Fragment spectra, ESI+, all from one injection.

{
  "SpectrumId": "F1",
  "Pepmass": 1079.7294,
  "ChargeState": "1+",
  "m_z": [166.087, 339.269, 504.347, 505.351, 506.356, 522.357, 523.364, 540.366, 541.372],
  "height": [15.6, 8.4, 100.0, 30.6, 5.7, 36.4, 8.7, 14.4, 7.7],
  "ion": ["C9H12NO2+", "C24H35O+", "C33H46NO3+", "", "", "", "", "", ""]
}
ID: Composition C66H99N2O10+; not identified further. Class: Steroids and steroid derivatives. Confidence 0.98. It comes off at 6.3 min.

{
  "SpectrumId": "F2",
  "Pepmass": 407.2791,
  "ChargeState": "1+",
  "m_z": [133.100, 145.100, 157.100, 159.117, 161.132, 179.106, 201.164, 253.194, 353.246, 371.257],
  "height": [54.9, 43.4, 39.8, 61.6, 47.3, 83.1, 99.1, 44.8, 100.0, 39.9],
  "ion": ["C10H13+", "C11H13+", "C12H13+", "C12H15+", "C12H17+", "C11H15O2+", "C15H21+", "", "C24H33O2+ (loss of 3 H2O)", "C24H35O3+ (loss of 2 H2O)"]
}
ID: Likely formula C24H38O5 ([M+H]+, ion C24H39O5+). Class: Steroids and steroid derivatives. Confidence 0.95. It comes off at 4.3 min.

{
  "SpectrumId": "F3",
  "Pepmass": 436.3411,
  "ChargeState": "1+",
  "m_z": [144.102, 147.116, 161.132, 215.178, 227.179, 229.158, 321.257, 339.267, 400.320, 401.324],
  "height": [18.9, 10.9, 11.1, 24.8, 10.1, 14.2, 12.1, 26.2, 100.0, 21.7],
  "ion": ["C7H14NO2+", "C11H15+", "C12H17+", "", "C17H23+", "C16H21O+", "C24H33+", "C24H35O+ (loss of C2H11NO3)", "C26H42NO2+ (loss of 2 H2O)", ""]
}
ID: Likely formula C26H45NO4 ([M+H]+, ion C26H46NO4+). Class: Steroids and steroid derivatives. Confidence 0.95. It comes off at 5.3 min.
Ranked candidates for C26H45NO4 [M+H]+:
- 21% CC(CCC(=O)OCCN)C1CCC2C3CCC4CC(O)CCC4(C)C3CC(O)C12C (in silico)
- 79% other

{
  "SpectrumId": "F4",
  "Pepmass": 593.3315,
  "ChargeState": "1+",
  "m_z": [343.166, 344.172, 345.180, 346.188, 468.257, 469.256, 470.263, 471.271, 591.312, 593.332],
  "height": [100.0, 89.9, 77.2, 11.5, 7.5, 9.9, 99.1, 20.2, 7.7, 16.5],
  "ion": ["C22H21N3O+•", "C19H24N2O4+•", "C19H25N2O4+", "C19H26N2O4+•", "", "", "C26H36N3O5+", "C26H37N3O5+•", "", "precursor"]
}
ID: Likely formula C33H44N4O6 ([M+H]+, ion C33H45N4O6+). Class: Tetrapyrroles and derivatives. Confidence 0.96. It comes off at 4.2 min.
Ranked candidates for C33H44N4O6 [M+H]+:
- 49% Urobilinogen, CCC1=C(C)C(Cc2[nH]c(Cc3[nH]c(CC4NC(=O)C(C)=C4CC)c(C)c3CCC(=O)O)c(CCC(=O)O)c2C)NC1=O
- 3% CCC1=C(C)C(Cc2[nH]c(Cc3[nH]c(CC4NC(=O)C(CC)=C4C)c(C)c3CCC(=O)O)c(CCC(=O)O)c2C)NC1=O
- 3% CCC=C(C)C(Cc1[nH]c(C=C2N=C(CC3NC(=O)C(C)=C3CC)C(C)=C2CCC(=O)O)c(CCC(=O)O)c1C)NC=O
- 45% other

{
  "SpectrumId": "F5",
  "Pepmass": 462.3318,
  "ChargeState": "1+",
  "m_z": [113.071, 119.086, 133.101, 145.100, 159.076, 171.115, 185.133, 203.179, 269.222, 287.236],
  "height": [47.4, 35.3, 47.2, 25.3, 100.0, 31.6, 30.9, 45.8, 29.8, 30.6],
  "ion": ["C5H9N2O+", "C9H11+", "C10H13+", "C11H13+", "C6H11N2O3+", "", "", "C15H23+", "C15H29N2O2+", "C20H31O+"]
}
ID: Likely formula C26H43N3O4 ([M+H]+, ion C26H44N3O4+). Class: Carboxylic acids and derivatives. Confidence 0.93. It comes off at 6.6 min.

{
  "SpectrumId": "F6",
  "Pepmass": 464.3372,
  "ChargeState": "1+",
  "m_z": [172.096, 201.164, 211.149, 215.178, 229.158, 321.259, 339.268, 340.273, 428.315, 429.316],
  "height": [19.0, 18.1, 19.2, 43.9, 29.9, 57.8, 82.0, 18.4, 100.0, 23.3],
  "ion": ["C8H14NO3+", "", "", "C16H23+", "C16H21O+", "", "C24H35O+", "", "C27H42NO3+ (loss of 2 H2O)", ""]
}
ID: Ala-DCA, CC(NC(=O)CCC(C)C1CCC2C3CCC4CC(O)CCC4(C)C3CC(O)C12C)C(=O)O or a close isomer (C27H45NO5, [M+H]+). Class: Steroids and steroid derivatives. Confidence 0.94. It comes off at 5.5 min.
Ranked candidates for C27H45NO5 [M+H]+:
- 16% Ala-DCA, CC(NC(=O)CCC(C)C1CCC2C3CCC4CC(O)CCC4(C)C3CC(O)C12C)C(=O)O
- 4% CC(CCC(=O)N(C)CC(=O)O)C1CCC2C3C(O)CC4CCCCC4(C)C3CC(O)C12C
- 3% CC(CCC(=O)N(C)CC(=O)O)C1CCC2C3CCC4CC(O)CCC4(C)C3CC(O)C12C
- 77% other

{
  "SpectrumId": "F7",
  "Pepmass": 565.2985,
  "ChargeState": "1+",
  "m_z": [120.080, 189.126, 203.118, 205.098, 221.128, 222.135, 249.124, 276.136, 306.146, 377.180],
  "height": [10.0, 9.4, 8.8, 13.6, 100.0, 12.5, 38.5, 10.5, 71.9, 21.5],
  "ion": ["C8H10N+", "C13H17O+", "C12H15N2O+", "", "C12H17N2O2+", "", "", "", "", "C18H25N4O5+"]
}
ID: Likely formula C26H40N6O8 ([M+H]+, ion C26H41N6O8+). Class: Polypeptides. Confidence 0.97. It comes off at 3.1 min.

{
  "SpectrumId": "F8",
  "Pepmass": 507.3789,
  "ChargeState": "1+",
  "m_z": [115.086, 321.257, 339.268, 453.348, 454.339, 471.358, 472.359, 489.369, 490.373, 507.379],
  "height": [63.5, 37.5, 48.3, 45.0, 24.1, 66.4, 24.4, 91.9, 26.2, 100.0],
  "ion": ["C5H11N2O+", "", "", "C29H45N2O2+ (loss of 3 H2O)", "C25H46N2O5+•", "C29H47N2O3+ (loss of 2 H2O)", "", "C29H49N2O4+ (loss of H2O)", "", "precursor"]
}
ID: Likely formula C29H50N2O5 ([M+H]+, ion C29H51N2O5+). Class: Steroids and steroid derivatives. Confidence 0.97. It comes off at 4.7 min.
Ranked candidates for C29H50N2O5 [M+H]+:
- 5% CC(CCC(=O)NC(CCCN)C(=O)O)C1CCC2C3C(O)CC4CCCCC4(C)C3CC(O)C12C (in silico)
- 5% Ornithine-DCA, CC(CCC(=O)NC(CCCN)C(=O)O)C1CCC2C3CCC4CC(O)CCC4(C)C3CC(O)C12C (in silico)
- 3% CC(CCC(=O)NCCCC(N)C(=O)O)C1CCC2C3CCC4CC(O)CCC4(C)C3CC(O)C12C (in silico)
- 87% other

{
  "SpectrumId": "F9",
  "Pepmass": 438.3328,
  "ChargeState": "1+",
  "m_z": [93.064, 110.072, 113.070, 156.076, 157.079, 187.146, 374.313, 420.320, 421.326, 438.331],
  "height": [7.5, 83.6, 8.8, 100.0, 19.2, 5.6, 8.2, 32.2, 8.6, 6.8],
  "ion": ["", "C5H8N3+", "C5H9N2O+", "C6H10N3O2+", "", "", "", "C24H42N3O3+ (loss of H2O)", "", "precursor"]
}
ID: Likely formula C24H43N3O4 ([M+H]+, ion C24H44N3O4+). Confidence 0.94. It comes off at 5.5 min.

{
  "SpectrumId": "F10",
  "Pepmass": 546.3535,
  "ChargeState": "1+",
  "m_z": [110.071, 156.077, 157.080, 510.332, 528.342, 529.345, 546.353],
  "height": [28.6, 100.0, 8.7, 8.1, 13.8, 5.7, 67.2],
  "ion": ["C5H8N3+", "C6H10N3O2+", "", "C30H44N3O4+ (loss of 2 H2O)", "C30H46N3O5+ (loss of H2O)", "", "precursor"]
}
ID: Likely formula C30H47N3O6 ([M+H]+, ion C30H48N3O6+). Class: Steroids and steroid derivatives. Confidence 0.96. It comes off at 3.9 min.
Ranked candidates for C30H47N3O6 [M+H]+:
- 14% His-CA, CC(CCC(=O)NC(Cc1cnc[nH]1)C(=O)O)C1CCC2C3C(O)CC4CC(O)CCC4(C)C3CC(O)C12C
- 8% His-bMCA, CC(CCC(=O)NC(Cc1cnc[nH]1)C(=O)O)C1CCC2C3C(O)C(O)C4CC(O)CCC4(C)C3CCC12C (in silico)
- 78% other

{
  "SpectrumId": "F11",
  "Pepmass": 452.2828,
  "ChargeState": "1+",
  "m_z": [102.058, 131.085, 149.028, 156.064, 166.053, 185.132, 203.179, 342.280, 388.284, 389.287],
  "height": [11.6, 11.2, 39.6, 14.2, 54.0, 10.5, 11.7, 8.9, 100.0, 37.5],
  "ion": ["", "C10H11+", "", "", "C5H12NO3S+", "C14H17+", "C15H23+", "", "C24H38NO3+ (loss of CH4OS)", ""]
}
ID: Likely formula C25H41NO4S ([M+H]+, ion C25H42NO4S+). Class: Carboxylic acids and derivatives. Confidence 0.96. It comes off at 6.7 min.

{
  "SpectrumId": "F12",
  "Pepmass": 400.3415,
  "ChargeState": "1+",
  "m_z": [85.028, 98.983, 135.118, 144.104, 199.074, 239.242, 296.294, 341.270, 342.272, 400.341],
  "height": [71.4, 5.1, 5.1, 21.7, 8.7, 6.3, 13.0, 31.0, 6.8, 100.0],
  "ion": ["C4H5O2+", "", "", "", "", "", "C19H38NO+", "", "", "precursor"]
}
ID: Composition C23H46NO4+; not identified further. Class: Fatty Acyls. Confidence 1.00. It comes off at 6.7 min.

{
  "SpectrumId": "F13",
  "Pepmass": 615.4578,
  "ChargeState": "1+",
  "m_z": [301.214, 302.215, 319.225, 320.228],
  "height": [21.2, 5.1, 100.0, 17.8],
  "ion": ["C20H29O2+", "", "C18H32NaO3+", ""]
}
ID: Composition C36H64NaO6+; not identified further. Class: Fatty Acyls. Confidence 0.96. It comes off at 6.5 min.

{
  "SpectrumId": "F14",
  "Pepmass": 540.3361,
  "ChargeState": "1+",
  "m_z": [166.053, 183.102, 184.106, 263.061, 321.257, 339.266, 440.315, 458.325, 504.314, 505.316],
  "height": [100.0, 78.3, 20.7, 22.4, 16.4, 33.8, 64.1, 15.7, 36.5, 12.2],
  "ion": ["C5H12NO3S+", "", "", "C13H13NO3S+•", "", "C24H35O+", "C28H42NO3+", "C28H44NO4+ (loss of CH6O2S)", "C29H46NO4S+ (loss of 2 H2O)", ""]
}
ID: Likely formula C29H49NO6S ([M+H]+, ion C29H50NO6S+). Class: Steroids and steroid derivatives. Confidence 0.94. It comes off at 5.1 min.
Ranked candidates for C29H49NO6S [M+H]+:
- 19% CC(CCC(=O)NC(CCS(C)=O)C(=O)O)C1CCC2C3CCC4CC(O)CCC4(C)C3CC(O)C12C (in silico)
- 81% other

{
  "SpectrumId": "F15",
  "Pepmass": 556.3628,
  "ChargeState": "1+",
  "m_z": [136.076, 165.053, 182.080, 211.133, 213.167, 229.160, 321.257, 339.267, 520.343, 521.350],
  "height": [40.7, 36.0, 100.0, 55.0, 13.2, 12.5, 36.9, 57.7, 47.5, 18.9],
  "ion": ["C8H10NO+", "", "C9H12NO3+", "", "", "", "C24H33+", "C24H35O+", "C33H46NO4+ (loss of 2 H2O)", "C33H47NO4+•"]
}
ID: Formula C33H49NO6, ion [M+H]+. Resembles Tyr-DCA (CC(CCC(=O)NC(Cc1ccc(O)cc1)C(=O)O)C1CCC2C3CCC4CC(O)CCC4(C)C3CC(O)C12C) but not peak for peak; possibly an isomer. Alternative with the same formula: Tyr-HDCA (CC(CCC(=O)NC(Cc1ccc(O)cc1)C(=O)O)C1CCC2C3CC(O)C4CC(O)CCC4(C)C3CCC12C). It comes off at 5.7 min.

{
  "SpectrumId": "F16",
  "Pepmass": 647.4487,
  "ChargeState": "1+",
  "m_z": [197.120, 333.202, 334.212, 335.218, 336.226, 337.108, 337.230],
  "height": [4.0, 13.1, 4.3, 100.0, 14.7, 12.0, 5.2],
  "ion": ["", "C18H30NaO4+", "", "C18H32NaO4+", "", "", ""]
}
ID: Composition C36H64NaO8+; not identified further. Confidence 0.98. It comes off at 5.9 min.

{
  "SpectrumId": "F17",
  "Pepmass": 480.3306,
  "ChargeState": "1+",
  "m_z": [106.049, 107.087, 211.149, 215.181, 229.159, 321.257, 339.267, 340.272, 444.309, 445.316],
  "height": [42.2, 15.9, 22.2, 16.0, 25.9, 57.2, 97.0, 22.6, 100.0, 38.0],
  "ion": ["C3H8NO3+", "", "", "", "C16H21O+", "C24H33+", "C24H35O+", "", "C27H42NO4+ (loss of 2 H2O)", ""]
}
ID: Likely formula C27H45NO6 ([M+H]+, ion C27H46NO6+). Class: Steroids and steroid derivatives. Confidence 0.97. It comes off at 5.2 min.

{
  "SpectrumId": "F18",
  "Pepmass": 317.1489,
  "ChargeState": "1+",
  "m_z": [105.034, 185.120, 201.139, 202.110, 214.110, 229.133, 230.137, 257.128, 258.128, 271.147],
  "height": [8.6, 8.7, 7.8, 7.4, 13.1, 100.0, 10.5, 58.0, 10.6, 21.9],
  "ion": ["", "", "", "", "C13H14N2O+•", "C14H17N2O+ (loss of C3H4O3)", "", "C15H17N2O2+ (loss of C2H4O2)", "", ""]
}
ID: Likely formula C17H20N2O4 ([M+H]+, ion C17H21N2O4+). Confidence 0.93. It comes off at 4.5 min.

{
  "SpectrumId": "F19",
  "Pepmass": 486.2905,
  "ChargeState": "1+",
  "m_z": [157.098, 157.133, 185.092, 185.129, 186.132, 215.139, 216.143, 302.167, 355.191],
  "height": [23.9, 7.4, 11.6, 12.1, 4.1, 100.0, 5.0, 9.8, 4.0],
  "ion": ["C7H13N2O2+", "C8H17N2O+", "C8H13N2O3+", "C9H17N2O2+", "", "C10H19N2O3+", "", "C8H24N5O7+", ""]
}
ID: Likely formula C22H39N5O7 ([M+H]+, ion C22H40N5O7+). Class: Polypeptides. Confidence 0.95. It comes off at 2.7 min.
Ranked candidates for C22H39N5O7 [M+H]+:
- 9% CC(C)CC(N)C(=O)NC(C)C(=O)NC(CO)C(=O)N1CCCC1C(=O)NC(C(=O)O)C(C)C (in silico)
- 3% CC(C)CC(NC(=O)C(C)N)C(=O)NC(CO)C(=O)N1CCCC1C(=O)NC(C(=O)O)C(C)C (in silico)
- 88% other

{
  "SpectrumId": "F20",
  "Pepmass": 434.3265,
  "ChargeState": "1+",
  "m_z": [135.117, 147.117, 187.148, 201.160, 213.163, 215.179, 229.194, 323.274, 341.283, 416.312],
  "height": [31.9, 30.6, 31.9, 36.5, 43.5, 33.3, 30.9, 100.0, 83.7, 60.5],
  "ion": ["C10H15+", "C11H15+", "C14H19+", "", "C16H21+", "C16H23+", "C17H25+", "C24H35+", "C24H37O+ (loss of C2H7NO3)", ""]
}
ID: Composition C26H44NO4+; not identified further. Class: Steroids and steroid derivatives. Confidence 1.00. It comes off at 6.1 min.

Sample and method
Organism: Mus musculus
MS platform: impact
This injection: method: C18 RP-UHPLC, Bruker Maxis Impact, positive ESI; extract: methanol-water (1:1); material: caecum tissue; health: healthy
Dataset: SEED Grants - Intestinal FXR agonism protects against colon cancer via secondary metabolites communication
